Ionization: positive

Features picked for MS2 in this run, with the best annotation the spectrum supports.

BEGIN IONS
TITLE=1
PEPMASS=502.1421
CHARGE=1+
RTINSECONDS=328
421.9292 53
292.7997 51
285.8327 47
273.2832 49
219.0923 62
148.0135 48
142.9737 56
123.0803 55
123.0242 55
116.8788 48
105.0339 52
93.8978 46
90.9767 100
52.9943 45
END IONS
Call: Unknown.

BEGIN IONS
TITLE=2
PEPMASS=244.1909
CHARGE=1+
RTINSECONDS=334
227.1837 17
226.1803 100 C13H24NO2+ (H2O lost)
208.1696 11 C13H22NO+ (2 H2O lost)
181.1785 6
181.0974 12
180.1750 31 C12H22N+ (CH2O2 + H2O lost)
169.0861 9
163.1483 15 C12H19+ (CH7NO3 lost)
123.0807 6 C8H11O+
121.1015 11 C9H13+
109.1014 6 C8H13+
107.9670 16
107.0858 13 C8H11+
97.1013 8 C7H13+
95.0856 11 C7H11+
90.9768 11
83.0857 14 C6H11+
81.0702 14 C6H9+
END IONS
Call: C13H26NO3+; most likely C13H25NO3 as [M+H]+. No structure assigned. Class: Fatty Acyls. Estimated probability 0.94.
Structure candidates for C13H25NO3 [M+H]+, most likely first: 13-amino-13-oxotridecanoic acid, NC(=O)CCCCCCCCCCCC(=O)O (in silico) (13%); N-Undecanoylglycine, CCCCCCCCCCC(=O)NCC(=O)O (5%); other (82%)

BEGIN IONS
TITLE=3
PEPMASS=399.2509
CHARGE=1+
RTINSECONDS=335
399.2509 4 C18H40O7P+ (precursor)
300.1655 6
299.1620 39 C12H28O6P+
200.0770 7
199.0736 100 C6H16O5P+
143.0107 16 C2H8O5P+
125.0002 5 C2H6O4P+
101.0963 32 C6H13O+
98.9843 15 H4O4P+
83.0857 31 C6H11+
59.0496 6 C3H7O+
57.0704 61 C4H9+
55.0548 28 C4H7+
END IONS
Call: Best structure, with high confidence: Tri(butoxyethyl)phosphate, CCCCOCCOP(=O)(OCCOCCCC)OCCOCCCC (C18H39O7P, [M+H]+). Class: Organic phosphoric acids and derivatives. Estimated probability 0.97.
Structure candidates for C18H39O7P [M+H]+, most likely first: Tri(butoxyethyl)phosphate, CCCCOCCOP(=O)(OCCOCCCC)OCCOCCCC (97%); other (3%)

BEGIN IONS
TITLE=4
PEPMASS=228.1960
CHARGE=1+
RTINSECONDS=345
228.1964 19 C13H26NO2+ (precursor)
212.1649 18 C12H22NO2+ (CH4 lost)
193.1593 28 C13H21O+ (H2O + NH3 lost)
176.1514 15
175.1485 86 C13H19+ (2 H2O + NH3 lost)
163.9652 30
147.1170 20 C11H15+ (C2H11NO2 lost)
133.1015 24 C10H13+ (C3H13NO2 lost)
119.9754 17
119.0858 20 C9H11+
109.1014 68 C8H13+
97.1013 28 C7H13+
95.0856 100 C7H11+
83.0857 49 C6H11+
81.0701 47 C6H9+
69.0703 29 C5H9+
67.0547 28 C5H7+
55.0548 24 C4H7+
END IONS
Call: The ion is C13H26NO2+. Class: Fatty Acyls. Estimated probability 1.00.

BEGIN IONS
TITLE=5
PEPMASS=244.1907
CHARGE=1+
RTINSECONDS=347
227.1838 13
226.1802 100 C13H24NO2+ (H2O lost)
208.1702 9 C13H22NO+ (2 H2O lost)
198.1859 7 C12H24NO+ (CH2O2 lost)
181.0976 8
180.1751 38 C12H22N+ (CH2O2 + H2O lost)
169.0861 11
163.1479 14 C12H19+ (CH7NO3 lost)
121.1015 11 C9H13+
109.0650 8 C7H9O+
107.9668 14
107.0857 11 C8H11+
97.1014 7 C7H13+
95.0856 12 C7H11+
90.9767 7
83.0856 16 C6H11+
81.0701 12 C6H9+
69.0703 8 C5H9+
END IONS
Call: C13H26NO3+; most likely C13H25NO3 as [M+H]+. No structure assigned. Class: Fatty Acyls. Estimated probability 0.94.
Structure candidates for C13H25NO3 [M+H]+, most likely first: 13-amino-13-oxotridecanoic acid, NC(=O)CCCCCCCCCCCC(=O)O (in silico) (21%); other (79%)

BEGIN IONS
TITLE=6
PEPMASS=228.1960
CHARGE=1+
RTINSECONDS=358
193.1594 34 C13H21O+ (H2O + NH3 lost)
175.1485 71 C13H19+ (2 H2O + NH3 lost)
163.9651 17
147.1171 14 C11H15+ (C2H11NO2 lost)
137.0967 15
135.1172 14 C10H15+ (C3H11NO2 lost)
133.1016 26 C10H13+ (C3H13NO2 lost)
119.0858 23 C9H11+
111.0809 14 C7H11O+
109.1014 70 C8H13+
97.1013 37 C7H13+
97.0650 14 C6H9O+
95.0856 100 C7H11+
83.0857 47 C6H11+
81.0701 51 C6H9+
69.0703 17 C5H9+
67.0546 26 C5H7+
55.0548 17 C4H7+
END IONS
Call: The ion is C13H26NO2+. Class: Fatty Acyls. Estimated probability 1.00.

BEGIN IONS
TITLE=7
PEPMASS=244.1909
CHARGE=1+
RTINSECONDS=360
227.1838 15
226.1804 100 C13H24NO2+ (H2O lost)
208.1702 9 C13H22NO+ (2 H2O lost)
181.1590 7 C12H21O+ (CH5NO2 lost)
181.0977 4
180.1750 19 C12H22N+ (CH2O2 + H2O lost)
173.1330 4 C13H17+ (H9NO3 lost)
169.0864 6
163.1483 12 C12H19+ (CH7NO3 lost)
121.1018 5 C9H13+
109.1014 5 C8H13+
107.0857 4 C8H11+
95.0856 7 C7H11+
83.0857 5 C6H11+
81.0701 6 C6H9+
END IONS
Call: C13H26NO3+; most likely C13H25NO3 as [M+H]+. No structure assigned. Class: Fatty Acyls. Estimated probability 0.96.
Structure candidates for C13H25NO3 [M+H]+, most likely first: 13-amino-13-oxotridecanoic acid, NC(=O)CCCCCCCCCCCC(=O)O (in silico) (21%); other (79%)

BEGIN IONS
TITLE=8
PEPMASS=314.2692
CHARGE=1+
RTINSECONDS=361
299.2589 31
297.2426 39 C18H33O3+ (NH3 lost)
280.2353 21
279.2323 100 C18H31O2+ (H2O + NH3 lost)
261.2220 16 C18H29O+ (2 H2O + NH3 lost)
123.0806 14 C8H11O+
113.0963 14 C7H13O+
109.1015 25 C8H13+
97.1014 21 C7H13+
95.0857 42 C7H11+
95.0493 13 C6H7O+
93.0701 15 C7H9+
85.1013 19 C6H13+
83.0858 23 C6H11+
81.0701 34 C6H9+
71.0860 19 C5H11+
69.0703 16 C5H9+
57.0704 23 C4H9+
END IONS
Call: The ion is C18H36NO3+. Estimated probability 1.00.

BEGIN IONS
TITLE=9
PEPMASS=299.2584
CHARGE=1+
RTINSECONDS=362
299.2582 66 C18H35O3+ (precursor)
149.1326 37 C11H17+
137.1330 26 C10H17+
135.1171 34 C10H15+
123.1172 34 C9H15+
121.1015 38 C9H13+
113.0963 32 C7H13O+
111.1171 46 C8H15+
109.1014 62 C8H13+
97.1012 86 C7H13+
95.0856 72 C7H11+
85.1014 53 C6H13+
83.0857 100 C6H11+
81.0701 68 C6H9+
71.0859 31 C5H11+
69.0702 89 C5H9+
57.0704 61 C4H9+
55.0547 29 C4H7+
END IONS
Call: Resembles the [M+H]+ spectrum of FA 18:1 (m/z 283.2632); the precursor differs by +O. (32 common, 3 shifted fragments) So [M+H]+ of C18H34O3. Probably an extra oxygen (hydroxylated or oxidized form); the site is not known. Treat the relationship as a lead only. May be an in-source fragment of 8.

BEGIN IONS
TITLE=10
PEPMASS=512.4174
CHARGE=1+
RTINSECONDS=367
480.7096 6
449.7525 5
394.6653 5
327.2017 17 C14H31O8+
177.1124 13 C8H17O4+
144.0846 5
133.0863 64 C6H13O3+
89.0598 100 C4H9O2+
87.0441 5 C4H7O2+
85.1015 7 C6H13+
59.0497 6 C3H7O+
END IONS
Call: C26H58NO8+; most likely C26H54O8 as [M+NH4]+. No structure assigned. Class: Organooxygen compounds. Estimated probability 0.95.
Structure candidates for C26H54O8 [M+NH4]+, most likely first: Dodecylheptaglycol, CCCCCCCCCCCCOCCOCCOCCOCCOCCOCCOCCO (30%); CCCCCCCCCCC(C)OCCOCCOCCOCCOCCOCCOCCO (in silico) (5%); other (65%)

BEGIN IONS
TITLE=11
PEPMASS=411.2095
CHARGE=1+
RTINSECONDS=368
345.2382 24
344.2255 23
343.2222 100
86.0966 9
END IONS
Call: No annotation.

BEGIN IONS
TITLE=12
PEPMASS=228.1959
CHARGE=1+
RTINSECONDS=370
228.1961 16 C13H26NO2+ (precursor)
212.1645 17 C12H22NO2+ (CH4 lost)
193.1595 35 C13H21O+ (H2O + NH3 lost)
176.1517 15
175.1485 74 C13H19+ (2 H2O + NH3 lost)
163.9651 35
133.1013 18 C10H13+ (C3H13NO2 lost)
119.9754 19
119.0858 19 C9H11+
116.9521 17
109.1014 71 C8H13+
97.1013 35 C7H13+
95.0856 100 C7H11+
83.0858 49 C6H11+
81.0701 51 C6H9+
69.0703 21 C5H9+
67.0546 26 C5H7+
55.0547 18 C4H7+
END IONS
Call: The ion is C13H26NO2+. Class: Fatty Acyls. Estimated probability 1.00.

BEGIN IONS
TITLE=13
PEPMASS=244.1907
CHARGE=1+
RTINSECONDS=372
227.1834 18
226.1803 100 C13H24NO2+ (H2O lost)
208.1700 13 C13H22NO+ (2 H2O lost)
181.1593 6 C12H21O+ (CH5NO2 lost)
181.0974 6
180.1750 30 C12H22N+ (CH2O2 + H2O lost)
169.0861 12
163.1483 16 C12H19+ (CH7NO3 lost)
123.1171 6 C9H15+
121.1014 12 C9H13+
109.1014 7 C8H13+
107.9669 9
107.0857 8 C8H11+
97.1012 6 C7H13+
97.0649 5 C6H9O+
95.0856 10 C7H11+
83.0857 7 C6H11+
81.0701 15 C6H9+
END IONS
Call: C13H26NO3+; most likely C13H25NO3 as [M+H]+. No structure assigned. Class: Fatty Acyls. Estimated probability 0.95.
Structure candidates for C13H25NO3 [M+H]+, most likely first: 13-amino-13-oxotridecanoic acid, NC(=O)CCCCCCCCCCCC(=O)O (in silico) (21%); other (79%)

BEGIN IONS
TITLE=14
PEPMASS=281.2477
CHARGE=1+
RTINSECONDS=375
225.1028 20
141.1278 29 C9H17O+
135.1172 16 C10H15+
133.1016 16 C10H13+
123.1171 46 C9H15+
121.1015 15 C9H13+
111.1170 20 C8H15+
109.1014 48 C8H13+
107.0856 22 C8H11+
97.1013 40 C7H13+
95.0856 67 C7H11+
83.0857 56 C6H11+
81.0701 90 C6H9+
71.0858 99 C5H11+
69.0702 71 C5H9+
67.0546 35 C5H7+
57.0704 100 C4H9+
55.0548 26 C4H7+
END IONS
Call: The ion is C18H33O2+. Class: Fatty Acyls. Estimated probability 1.00.

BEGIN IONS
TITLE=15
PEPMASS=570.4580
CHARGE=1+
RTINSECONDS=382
371.2278 20 C16H35O9+
327.2019 4 C14H31O8+
177.1125 20 C8H17O4+
134.0896 5
133.0863 68 C6H13O3+
89.0598 100 C4H9O2+
87.0442 5 C4H7O2+
END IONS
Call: C29H64NO9+; most likely C29H60O9 as [M+NH4]+. No structure assigned. Class: Organooxygen compounds. Estimated probability 0.96.
Structure candidates for C29H60O9 [M+NH4]+, most likely first: CCCCCCCCCCCC(C)OCCOCCOCCOCCOCCOCCOCCOCCO (26%); CCCCCCCCCCCCCOCCOCCOCCOCCOCCOCCOCCOCCO (14%); CCCCCCCCCCC(CC)OCCOCCOCCOCCOCCOCCOCCOCCO (in silico) (4%); CCCCCCC(CCCCCC)OCCOCCOCCOCCOCCOCCOCCOCCO (in silico) (3%); other (53%)

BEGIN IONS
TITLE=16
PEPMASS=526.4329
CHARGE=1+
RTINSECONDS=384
328.2052 6
327.2015 28 C14H31O8+
177.1122 11
134.0895 4
133.0863 70
89.0598 100
87.0443 5 C4H7O2+
END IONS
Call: C27H60NO8+; most likely C27H56O8 as [M+NH4]+. No structure assigned. Class: Organooxygen compounds. Estimated probability 0.97.
Structure candidates for C27H56O8 [M+NH4]+, most likely first: CCCCCCCCCCCCCOCCOCCOCCOCCOCCOCCOCCO (19%); CCCCCCCCCCCC(C)OCCOCCOCCOCCOCCOCCOCCO (in silico) (10%); other (71%)

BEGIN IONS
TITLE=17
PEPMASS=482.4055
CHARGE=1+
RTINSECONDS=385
284.1787 9
283.1753 49 C12H27O7+
177.1125 16
133.0863 62
90.0632 5
89.0598 100
END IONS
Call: C25H56NO7+; most likely C25H52O7 as [M+NH4]+. No structure assigned. Class: Organooxygen compounds. Estimated probability 0.91.
Structure candidates for C25H52O7 [M+NH4]+, most likely first: CCCCCCCCCCCCCOCCOCCOCCOCCOCCOCCO (28%); CCCCCCCCCCCC(C)OCCOCCOCCOCCOCCOCCO (in silico) (6%); other (66%)

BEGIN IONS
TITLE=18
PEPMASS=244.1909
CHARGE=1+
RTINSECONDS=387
227.1838 20
226.1803 100 C13H24NO2+ (H2O lost)
208.1702 10 C13H22NO+ (2 H2O lost)
181.1588 12 C12H21O+ (CH5NO2 lost)
181.0976 7
180.1750 33 C12H22N+ (CH2O2 + H2O lost)
163.1483 25 C12H19+ (CH7NO3 lost)
162.9069 6
121.1016 11 C9H13+
109.0649 6 C7H9O+
107.9670 29
107.0857 7 C8H11+
97.1011 9 C7H13+
95.0855 10 C7H11+
93.0700 6 C7H9+
90.9767 11
83.0857 11 C6H11+
81.0701 15 C6H9+
END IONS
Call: C13H26NO3+; most likely C13H25NO3 as [M+H]+. No structure assigned. Class: Fatty Acyls. Estimated probability 0.95.
Structure candidates for C13H25NO3 [M+H]+, most likely first: 13-amino-13-oxotridecanoic acid, NC(=O)CCCCCCCCCCCC(=O)O (in silico) (21%); other (79%)

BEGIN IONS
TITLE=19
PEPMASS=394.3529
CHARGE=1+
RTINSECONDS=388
196.1267 10
195.1233 100 C8H19O5+
177.1126 8
151.0968 9 C6H15O4+
133.0863 50
107.0705 8 C4H11O3+
89.0598 88
57.0704 5 C4H9+
END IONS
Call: C21H48NO5+; most likely C21H44O5 as [M+NH4]+. No structure assigned. Class: Organooxygen compounds. Estimated probability 0.98.
Structure candidates for C21H44O5 [M+NH4]+, most likely first: 2-[2-[2-(2-tridecoxyethoxy)ethoxy]ethoxy]ethanol, CCCCCCCCCCCCCOCCOCCOCCOCCO (13%); 2-[2-[2-(2-tridecan-7-yloxyethoxy)ethoxy]ethoxy]ethanol, CCCCCCC(CCCCCC)OCCOCCOCCOCCO (6%); CCCCCCCCCCCC(C)OCCOCCOCCOCCO (in silico) (4%); other (77%)

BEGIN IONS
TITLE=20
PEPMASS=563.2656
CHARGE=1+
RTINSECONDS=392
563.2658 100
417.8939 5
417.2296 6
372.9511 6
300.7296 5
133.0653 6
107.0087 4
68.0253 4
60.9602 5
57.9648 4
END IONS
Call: No annotation.

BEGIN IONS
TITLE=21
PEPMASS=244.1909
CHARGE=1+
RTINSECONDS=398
227.1832 14
226.1803 100 C13H24NO2+ (H2O lost)
208.1696 9 C13H22NO+ (2 H2O lost)
198.1862 6 C12H24NO+ (CH2O2 lost)
181.0976 5
180.1749 21 C12H22N+ (CH2O2 + H2O lost)
173.1331 5 C13H17+ (H9NO3 lost)
163.1482 15 C12H19+ (CH7NO3 lost)
162.9072 10
121.1017 6 C9H13+
109.0652 6 C7H9O+
107.9669 19
107.0858 6 C8H11+
97.1013 8 C7H13+
95.0857 10 C7H11+
90.9769 5
83.0857 8 C6H11+
81.0702 6 C6H9+
END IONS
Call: C13H26NO3+; most likely C13H25NO3 as [M+H]+. No structure assigned. Class: Fatty Acyls. Estimated probability 0.95.
Structure candidates for C13H25NO3 [M+H]+, most likely first: 13-amino-13-oxotridecanoic acid, NC(=O)CCCCCCCCCCCC(=O)O (in silico) (21%); other (79%)

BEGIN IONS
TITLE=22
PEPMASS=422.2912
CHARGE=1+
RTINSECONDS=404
183.0419 6
167.0342 9 C8H7O4+
155.0107 5
150.0270 6
149.0236 100 C8H5O3+
127.1121 26 C8H15O+
109.1013 5 C8H13+
71.0859 27 C5H11+
57.0704 19 C4H9+
57.0340 5 C3H5O+
END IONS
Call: C24H40NO5+; most likely C24H36O5 as [M+NH4]+. No structure assigned. Class: Benzene and substituted derivatives. Estimated probability 0.96.

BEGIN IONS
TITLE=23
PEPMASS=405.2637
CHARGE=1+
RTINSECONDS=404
167.0341 7 C8H7O4+
150.0273 4
149.0236 100 C8H5O3+
127.1120 10 C8H15O+
109.1014 6 C8H13+
95.0855 5 C7H11+
71.0859 19 C5H11+
69.0702 5 C5H9+
57.0704 16 C4H9+
END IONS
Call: The ion is C24H37O5+. Class: Benzene and substituted derivatives. Estimated probability 0.93.

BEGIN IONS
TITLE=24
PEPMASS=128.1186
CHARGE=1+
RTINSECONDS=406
128.1185 10 C6H14N3+ (precursor)
112.0952 8
111.0919 100 C6H11N2+ (NH3 lost)
100.0758 6
88.0759 5
87.0917 8 C4H11N2+ (C2H3N lost)
86.0966 5 C5H12N+ (CH2N2 lost)
86.0601 12
85.0762 28 C4H9N2+ (C2H5N lost)
84.0809 9 C5H10N+ (CH4N2 lost)
84.0446 10
83.0605 9 C4H7N2+ (C2H7N lost)
82.0654 6 C5H8N+ (CH6N2 lost)
70.0655 43 C4H8N+ (C2H6N2 lost)
68.0499 5 C4H6N+ (C2H8N2 lost)
60.0449 18
59.0609 26 C2H7N2+ (C4H7N lost)
58.0656 9 C3H8N+ (C3H6N2 lost)
END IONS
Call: The ion is C6H14N3+. Estimated probability 1.00.
Structure candidates for C6H13N3 [M+H]+, most likely first: 2-(2-methyl-4,5-dihydroimidazol-1-yl)ethanamine, CC1=NCCN1CCN (10%); other (90%)

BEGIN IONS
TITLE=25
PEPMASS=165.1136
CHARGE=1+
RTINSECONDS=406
165.1137 20 C8H13N4+ (precursor)
148.0872 20 C8H10N3+ (NH3 lost)
125.0826 17 C5H9N4+ (C3H4 lost)
125.0713 12
124.0873 100 C6H10N3+ (C2H3N lost)
122.0715 5 C6H8N3+ (C2H5N lost)
120.0811 31
107.0606 15 C6H7N2+ (C2H6N2 lost)
84.9599 11
83.0605 14 C4H7N2+ (C4H6N2 lost)
59.0609 7 C2H7N2+
END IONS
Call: The ion is C8H13N4+. Estimated probability 1.00.

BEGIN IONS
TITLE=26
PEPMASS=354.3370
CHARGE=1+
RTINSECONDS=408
319.3000 46 C22H39O+ (H2O + NH3 lost)
301.2893 28
149.1328 30 C11H17+
123.1171 31 C9H15+
121.1015 34 C9H13+
111.1170 44 C8H15+
109.1014 52 C8H13+
97.1013 100 C7H13+
95.0856 72 C7H11+
93.0700 25 C7H9+
85.1013 27 C6H13+
83.0857 87 C6H11+
81.0701 65 C6H9+
71.0859 32 C5H11+
69.0702 85 C5H9+
67.0546 32 C5H7+
57.0704 45 C4H9+
55.0548 32 C4H7+
END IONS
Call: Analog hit: FA 22:1 amide | [M+H]+ | delta +15.9949 | +O. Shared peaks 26, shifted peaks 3. That gives C22H43NO2 ([M+H]+). The scaffold is a hypothesis.

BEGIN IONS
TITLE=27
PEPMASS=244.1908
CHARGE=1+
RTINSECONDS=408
227.1836 15
226.1803 100 C13H24NO2+ (H2O lost)
208.1697 12 C13H22NO+ (2 H2O lost)
198.1858 7 C12H24NO+ (CH2O2 lost)
181.1588 11 C12H21O+ (CH5NO2 lost)
181.0976 5
180.1751 33 C12H22N+ (CH2O2 + H2O lost)
163.1483 16 C12H19+ (CH7NO3 lost)
162.9070 10
121.1014 11 C9H13+
107.9669 23
107.0857 12 C8H11+
97.1013 7 C7H13+
95.0857 12 C7H11+
90.9767 8
83.0857 10 C6H11+
81.0701 17 C6H9+
69.0703 6 C5H9+
END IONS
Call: C13H26NO3+; most likely C13H25NO3 as [M+H]+. No structure assigned. Class: Fatty Acyls. Estimated probability 0.96.
Structure candidates for C13H25NO3 [M+H]+, most likely first: 13-amino-13-oxotridecanoic acid, NC(=O)CCCCCCCCCCCC(=O)O (in silico) (21%); other (79%)

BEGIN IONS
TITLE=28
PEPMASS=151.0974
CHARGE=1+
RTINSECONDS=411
151.0981 100 C7H11N4+ (precursor)
134.0715 33 C7H8N3+ (NH3 lost)
133.9750 16
124.0873 27 C6H10N3+ (HCN lost)
124.0760 19
122.0717 19 C6H8N3+ (CH3N lost)
115.9644 18
112.0871 43 C5H10N3+ (C2HN lost)
111.0918 25 C6H11N2+ (CN2 lost)
111.0793 83
110.0715 97 C5H8N3+ (C2H3N lost)
110.0602 26
109.0761 37 C6H9N2+ (CH2N2 lost)
100.0140 17
97.0096 54
89.0598 63
88.0043 77
83.0605 18 C4H7N2+ (C3H4N2 lost)
END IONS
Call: The ion is C7H11N4+. Estimated probability 0.96.

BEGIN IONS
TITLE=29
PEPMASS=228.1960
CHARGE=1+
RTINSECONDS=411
228.1960 10 C13H26NO2+ (precursor)
193.1592 20 C13H21O+ (H2O + NH3 lost)
175.1485 56 C13H19+ (2 H2O + NH3 lost)
147.1171 12 C11H15+ (C2H11NO2 lost)
137.0965 10
133.1015 21 C10H13+ (C3H13NO2 lost)
119.0858 18 C9H11+
111.0806 11 C7H11O+
109.1014 69 C8H13+
97.1013 26 C7H13+
96.0889 11
95.0856 100 C7H11+
93.0700 13 C7H9+
83.0857 41 C6H11+
81.0701 45 C6H9+
69.0702 23 C5H9+
67.0546 34 C5H7+
55.0548 19 C4H7+
END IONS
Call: The ion is C13H26NO2+. Class: Fatty Acyls. Estimated probability 1.00.
